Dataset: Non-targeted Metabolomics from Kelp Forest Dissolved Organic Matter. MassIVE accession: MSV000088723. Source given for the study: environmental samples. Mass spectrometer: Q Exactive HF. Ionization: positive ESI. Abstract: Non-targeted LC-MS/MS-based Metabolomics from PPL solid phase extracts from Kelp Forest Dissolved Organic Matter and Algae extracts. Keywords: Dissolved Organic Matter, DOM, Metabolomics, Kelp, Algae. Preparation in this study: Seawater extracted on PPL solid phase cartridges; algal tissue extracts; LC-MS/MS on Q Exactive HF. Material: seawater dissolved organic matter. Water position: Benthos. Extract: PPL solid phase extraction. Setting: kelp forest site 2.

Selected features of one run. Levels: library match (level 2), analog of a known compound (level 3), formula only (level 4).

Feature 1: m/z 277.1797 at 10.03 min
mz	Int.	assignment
55.0186	4
57.0706	100	C4H9+
59.0498	13	C3H7O+
105.0704	3
121.0651	10	C8H9O+
133.0649	7	C9H9O+
135.0806	17	C9H11O+
137.0598	8	C8H9O2+
161.0602	17	C10H9O2+
161.0962	79	C11H13O+
163.0754	32	C10H11O2+
165.0548	30	C9H9O3+
175.1119	25	C12H15O+
177.1275	7	C12H17O+
179.0705	4
179.1068	26	C11H15O2+ (C6H10O lost)
203.1068	36	C13H15O2+ (C4H10O lost)
217.1587	5	C15H21O+ (C2H4O2 lost)
219.1380	43	C14H19O2+ (C3H6O lost)
221.1173	48	C13H17O3+ (C4H8 lost)
235.1691	5	C15H23O2+ (C2H2O lost)
277.1802	14	C17H25O3+ precursor
Assignment: Ion formula C17H25O3+; adduct and structure open.
Chance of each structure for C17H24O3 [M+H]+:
- 0.10 CC(C)(C)C1=CC(=CC(=O)CO)C=C(C(C)(C)C)C1=O
- 0.90 other

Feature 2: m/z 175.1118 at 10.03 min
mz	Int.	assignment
67.0549	2	C5H7+
91.0548	1	C7H7+ (C5H8O lost)
105.0702	9	C8H9+ (C4H6O lost)
107.0857	1	C8H11+ (C4H4O lost)
119.0858	8	C9H11+ (C3H4O lost)
121.0650	9	C8H9O+ (C4H6 lost)
129.0699	2	C10H9+ (C2H6O lost)
131.0854	1	C10H11+ (C2H4O lost)
133.0650	5	C9H9O+ (C3H6 lost)
133.1012	2	C10H13+ (C2H2O lost)
135.0805	2	C9H11O+ (C3H4 lost)
141.0700	1	C11H9+ (CH6O lost)
142.0777	9	C11H10+•
145.0649	3	C10H9O+ (C2H6 lost)
145.1014	1	C11H13+ (CH2O lost)
146.0727	6	C10H10O+•
147.0805	14	C10H11O+ (C2H4 lost)
147.1168	7	C11H15+ (CO lost)
157.1012	6	C12H13+ (H2O lost)
160.0883	20	C11H12O+•
173.0965	1
175.1118	100	C12H15O+ precursor
Assignment: Ion formula C12H15O+; adduct and structure open.

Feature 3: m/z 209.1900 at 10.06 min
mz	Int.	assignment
55.0549	5	C4H7+
57.0706	13	C4H9+
59.0498	6	C3H7O+
69.0705	8	C5H9+
83.0497	14	C5H7O+
83.0861	12	C6H11+
85.1017	8	C6H13+
93.0703	5	C7H9+
95.0860	21	C7H11+
97.0653	9	C6H9O+
107.0859	11	C8H11+
109.1014	14	C8H13+
111.0807	26	C7H11O+ (C7H14 lost)
121.1014	7	C9H13+ (C5H12O lost)
123.0807	8	C8H11O+ (C6H14 lost)
125.0963	24	C8H13O+ (C6H12 lost)
135.1169	16	C10H15+ (C4H10O lost)
139.1117	6	C9H15O+ (C5H10 lost)
149.1324	5	C11H17+ (C3H8O lost)
153.1274	31	C10H17O+ (C4H8 lost)
167.1430	33	C11H19O+ (C3H6 lost)
209.1899	100	C14H25O+ precursor
Assignment: Ion formula C14H25O+; adduct and structure open.
Chance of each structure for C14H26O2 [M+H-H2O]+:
- 0.30 2,4,7,9-Tetramethyl-5-decyne-4,7-diol, CC(C)CC(C)(O)C#CC(C)(O)CC(C)C
- 0.70 other

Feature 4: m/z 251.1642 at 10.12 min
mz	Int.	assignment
57.0706	10	C4H9+
69.0703	4	C5H9+
79.0548	5	C6H7+
81.0702	7	C6H9+
93.0700	5	C7H9+
95.0860	7	C7H11+
105.0339	8	C7H5O+
107.0857	6	C8H11+
120.0573	26	C8H8O+•
121.0649	5	C8H9O+
121.1011	6	C9H13+
131.0858	6	C10H11+
135.0806	6	C9H11O+
135.1168	5	C10H15+
152.0469	100	C8H8O3+•
162.1035	6
163.0755	23	C10H11O2+ (C5H12O lost)
191.1430	4
191.1788	5
209.1322	4
220.1655	6
251.1673	5	C15H23O3+ precursor
Assignment: Ion formula C15H23O3+; adduct and structure open.

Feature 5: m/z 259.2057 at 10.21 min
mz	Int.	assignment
69.0704	17	C5H9+
83.0860	16	C6H11+
107.0858	16	C8H11+
109.1016	16	C8H13+
121.1013	23	C9H13+
129.0183	14
133.1014	24	C10H13+
135.1166	17	C10H15+
149.0963	26	C10H13O+
157.1009	19	C12H13+
159.1170	17	C12H15+
161.1325	17	C12H17+ (C6H10O lost)
163.1116	100	C11H15O+ (C7H12 lost)
171.1170	19	C13H15+ (C5H12O lost)
173.1325	15	C13H17+ (C5H10O lost)
175.1480	18	C13H19+ (C5H8O lost)
185.1324	23	C14H17+ (C4H10O lost)
189.1271	15	C13H17O+ (C5H10 lost)
199.1479	31	C15H19+ (C3H8O lost)
203.1433	20	C14H19O+ (C4H8 lost)
241.1951	35	C18H25+ (H2O lost)
259.2050	90	C18H27O+ precursor
Assignment: Ion formula C18H27O+; adduct and structure open.

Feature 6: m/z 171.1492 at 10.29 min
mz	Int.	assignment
55.0548	16	C4H7+
57.0705	2
69.0704	3
72.0450	89	C3H6NO+ (C6H13N lost)
83.0860	25	C6H11+ (C3H8N2O lost)
89.0714	100	C3H9N2O+ (C6H10 lost)
100.1122	8	C6H14N+ (C3H5NO lost)
129.0697	4
140.8138	2
143.0854	9
156.0936	14
171.1492	83	C9H19N2O+ precursor
Assignment: Likely formula C9H18N2O ([M+H]+, ion C9H19N2O+).
Chance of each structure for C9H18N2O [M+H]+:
- 0.25 3-Cyclohexyl-1,1-dimethylurea, CN(C)C(=O)NC1CCCCC1
- 0.75 other

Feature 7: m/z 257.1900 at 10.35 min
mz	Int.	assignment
81.0701	10	C6H9+
95.0861	19	C7H11+
105.0702	16	C8H9+
107.0855	12	C8H11+
119.0855	12	C9H11+
123.0811	18	C8H11O+
131.0857	41	C10H11+
133.1013	19	C10H13+
135.1169	25	C10H15+
145.1013	32	C11H13+
157.1009	12	C12H13+
159.1167	18	C12H15+ (C6H10O lost)
161.1317	10
171.1168	17	C13H15+ (C5H10O lost)
173.1326	72	C13H17+ (C5H8O lost)
187.1115	10	C13H15O+ (C5H10 lost)
187.1476	13
199.1481	10	C15H19+ (C3H6O lost)
201.1280	13	C14H17O+ (C4H8 lost)
215.1789	12
239.1789	11
257.1896	100	C18H25O+ precursor
Assignment: Ion formula C18H25O+; adduct and structure open.

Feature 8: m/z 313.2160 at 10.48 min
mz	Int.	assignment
69.0705	18	C5H9+
95.0860	15	C7H11+
115.0756	25	C6H11O2+
131.0856	11	C10H11+
145.1010	8	C11H13+
147.1168	86	C11H15+
155.0855	6	C12H11+
157.1013	20	C12H13+
169.1012	60	C13H13+
171.1169	29	C13H15+
173.1326	28	C13H17+
183.1170	19	C14H15+
185.1325	17	C14H17+
187.1479	14	C14H19+
195.1174	9	C15H15+
197.1325	19	C15H17+
199.1479	7	C15H19+
211.1481	82	C16H19+
225.1638	69	C17H21+ (C4H8O2 lost)
267.2107	100	C20H27+ (CH2O2 lost)
295.2055	8	C21H27O+ (H2O lost)
313.2142	16	C21H29O2+ precursor
Assignment: Ion formula C21H29O2+; adduct and structure open. Class: Prenol lipids.

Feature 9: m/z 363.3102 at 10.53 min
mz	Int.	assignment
57.0706	39	C4H9+
69.0704	3	C5H9+
71.0862	32	C5H11+
73.0654	3	C4H9O+
85.1017	20	C6H13+
89.0602	100
97.1016	2	C7H13+
99.1173	2	C7H15+
107.0707	4	C4H11O3+
130.0864	3
133.0861	24
151.0967	4	C6H15O4+
177.1122	3
195.1227	6	C8H19O5+
Assignment: Putatively 3,6,9,12-Tetraoxatetracosan-1-ol (C20H42O5, [M+H]+): CCCCCCCCCCCCOCCOCCOCCOCCO Chain isomers are possible.

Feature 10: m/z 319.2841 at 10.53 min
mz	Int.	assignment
57.0705	42	C4H9+
69.0704	2
71.0861	33	C5H11+
73.0653	2	C4H9O+
85.1017	19	C6H13+
89.0602	100
107.0707	5	C4H11O3+
130.0864	2
133.0861	10
151.0965	11	C6H15O4+
Assignment: C18H38O4, seen as [M+H]+. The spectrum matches Triethylene Glycol Monododecyl Ether, CCCCCCCCCCCCOCCOCCOCCO (MSI level 2). The spectrum does not place double bonds or branches.

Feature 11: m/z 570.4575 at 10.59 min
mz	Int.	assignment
74.0971	3
87.0445	4	C4H7O2+
89.0602	100	C4H9O2+
130.0864	2
133.0860	50	C6H13O3+
177.1121	11	C8H17O4+
371.2272	3
Assignment: Likely formula C29H60O9 ([M+NH4]+, ion C29H64NO9+). Class: Organooxygen compounds.
Chance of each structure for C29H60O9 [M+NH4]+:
- 0.26 CCCCCCCCCCCC(C)OCCOCCOCCOCCOCCOCCOCCOCCO
- 0.14 CCCCCCCCCCCCCOCCOCCOCCOCCOCCOCCOCCOCCO
- 0.04 CCCCCCCCCCC(CC)OCCOCCOCCOCCOCCOCCOCCOCCO (in silico)
- 0.03 CCCCCCC(CCCCCC)OCCOCCOCCOCCOCCOCCOCCOCCO (in silico)
- 0.53 other

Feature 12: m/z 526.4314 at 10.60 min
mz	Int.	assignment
57.0706	2
74.0970	4
87.0444	3
89.0602	100
130.0866	2
133.0860	53
177.1121	11
327.2014	6	C14H31O8+
Assignment: Likely formula C27H56O8 ([M+NH4]+, ion C27H60NO8+). Class: Organooxygen compounds.
Chance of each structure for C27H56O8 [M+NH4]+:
- 0.19 CCCCCCCCCCCCCOCCOCCOCCOCCOCCOCCOCCO
- 0.10 CCCCCCCCCCCC(C)OCCOCCOCCOCCOCCOCCOCCO (in silico)
- 0.71 other

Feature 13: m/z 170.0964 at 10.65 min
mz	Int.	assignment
90.0942	1
92.0499	11	C6H6N+ (C6H6 lost)
93.0578	12	C6H7N+•
114.1277	2
153.0700	1	C12H9+ (NH3 lost)
170.0964	100	C12H12N+ precursor
Assignment: Ion formula C12H12N+; adduct and structure open. Class: Benzene and substituted derivatives.

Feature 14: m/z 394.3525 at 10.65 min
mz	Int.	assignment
57.0706	4
71.0861	3
74.0970	2
89.0602	100
107.0707	9	C4H11O3+
130.0866	2
133.0860	39
151.0966	6	C6H15O4+
177.1123	7
195.1227	45	C8H19O5+
Assignment: Likely formula C21H44O5 ([M+NH4]+, ion C21H48NO5+). Class: Organooxygen compounds.
Chance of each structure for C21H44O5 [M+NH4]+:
- 0.13 2-[2-[2-(2-tridecoxyethoxy)ethoxy]ethoxy]ethanol, CCCCCCCCCCCCCOCCOCCOCCOCCO
- 0.06 2-[2-[2-(2-tridecan-7-yloxyethoxy)ethoxy]ethoxy]ethanol, CCCCCCC(CCCCCC)OCCOCCOCCOCCO
- 0.04 CCCCCCCCCCCC(C)OCCOCCOCCOCCO (in silico)
- 0.77 other

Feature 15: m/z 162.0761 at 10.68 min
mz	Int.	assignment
70.0657	11	C4H8N+ (C2H4O4 lost)
73.0290	100	C3H5O2+ (C3H7NO2 lost)
116.0708	36	C5H10NO2+ (CH2O2 lost)
162.0762	4	C6H12NO4+ precursor
Assignment: Ion formula C6H12NO4+; adduct and structure open.

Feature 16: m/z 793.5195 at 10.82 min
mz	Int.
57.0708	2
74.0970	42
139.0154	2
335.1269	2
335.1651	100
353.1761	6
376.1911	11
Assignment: Not annotated.

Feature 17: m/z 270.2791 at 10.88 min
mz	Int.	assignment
55.0551	1
57.0706	46	C4H9+
71.0862	55	C5H11+
158.1541	59	C9H20NO+
270.2794	100	C17H36NO+ precursor
Assignment: Likely formula C17H35NO ([M+H]+, ion C17H36NO+).
Chance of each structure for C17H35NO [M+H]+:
- 0.28 N,N-bis(2-ethylhexyl)formamide, CCCCC(CC)CN(C=O)CC(CC)CCCC
- 0.06 N,N-dioctylformamide, CCCCCCCCN(C=O)CCCCCCCC
- 0.04 N-octylnonanamide, CCCCCCCCNC(=O)CCCCCCCC
- 0.62 other

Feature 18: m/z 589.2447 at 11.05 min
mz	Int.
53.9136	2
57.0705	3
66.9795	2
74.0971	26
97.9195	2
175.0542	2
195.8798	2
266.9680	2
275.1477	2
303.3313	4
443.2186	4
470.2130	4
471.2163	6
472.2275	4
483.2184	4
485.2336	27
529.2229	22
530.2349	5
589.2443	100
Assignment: Not annotated.

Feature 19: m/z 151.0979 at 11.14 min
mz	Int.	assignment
67.0295	6	C3H3N2+ (C4H8N2 lost)
68.0504	11	C4H6N+ (C3H5N3 lost)
69.0454	17	C3H5N2+ (C4H6N2 lost)
80.9594	5
81.0707	5
82.0660	5	C5H8N+ (C2H3N3 lost)
83.0611	9	C4H7N2+ (C3H4N2 lost)
84.0562	6	C3H6N3+ (C4H5N lost)
89.0599	6
109.0765	9	C6H9N2+ (CH2N2 lost)
110.0716	40	C5H8N3+ (C2H3N lost)
111.0794	87
124.0875	20	C6H10N3+ (HCN lost)
134.0716	11	C7H8N3+ (NH3 lost)
151.0980	100	C7H11N4+ precursor
Assignment: Ion formula C7H11N4+; adduct and structure open.

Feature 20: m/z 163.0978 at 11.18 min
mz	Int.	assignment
54.0346	61	C3H4N+
60.0803	2
81.0453	67	C4H5N2+ (C4H6N2 lost)
82.0530	6
95.0610	11	C5H7N2+ (C3H4N2 lost)
97.0760	3
105.0336	3
109.0761	2
121.0767	3
122.0716	100	C6H8N3+ (C2H3N lost)
123.0793	6
136.0871	38	C7H10N3+ (HCN lost)
140.0818	5
163.0980	80	C8H11N4+ precursor
Assignment: Ion formula C8H11N4+; adduct and structure open.

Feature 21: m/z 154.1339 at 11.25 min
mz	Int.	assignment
53.0431	4
57.0454	38	C2H5N2+ (C6H11N lost)
57.0706	23	C4H9+ (C4H7N3 lost)
72.0450	4
81.0456	7	C4H5N2+ (C4H11N lost)
98.0718	100	C4H8N3+ (C4H8 lost)
98.0968	21	C6H12N+ (C2H4N2 lost)
112.0874	7	C5H10N3+ (C3H6 lost)
Assignment: Likely formula C8H15N3 ([M+H]+, ion C8H16N3+).

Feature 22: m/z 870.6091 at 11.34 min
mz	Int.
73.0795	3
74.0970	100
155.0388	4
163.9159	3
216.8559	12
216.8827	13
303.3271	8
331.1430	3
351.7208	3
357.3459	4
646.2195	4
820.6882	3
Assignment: Unknown.

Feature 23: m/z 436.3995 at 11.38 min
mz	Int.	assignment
55.9280	2
57.0705	26	C4H9+
71.0862	26	C5H11+
73.0652	3
74.0970	42
83.0860	3
85.1018	16	C6H13+
89.0602	100
97.1014	3
107.0704	5	C4H11O3+
111.9594	2
133.0860	24
137.1643	2
150.1970	3
151.0962	5	C6H15O4+
177.1124	3
195.1225	16	C8H19O5+
309.8253	2
419.3731	2
Assignment: Ion formula C24H54NO5+; adduct and structure open. Class: Organooxygen compounds.

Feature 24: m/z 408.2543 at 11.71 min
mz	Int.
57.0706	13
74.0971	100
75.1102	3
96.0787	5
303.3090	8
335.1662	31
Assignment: Unknown.

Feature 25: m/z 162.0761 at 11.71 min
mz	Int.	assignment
70.0658	11	C4H8N+ (C2H4O4 lost)
73.0290	100	C3H5O2+ (C3H7NO2 lost)
116.0709	33	C5H10NO2+ (CH2O2 lost)
162.0759	6	C6H12NO4+ precursor
Assignment: Ion formula C6H12NO4+; adduct and structure open.
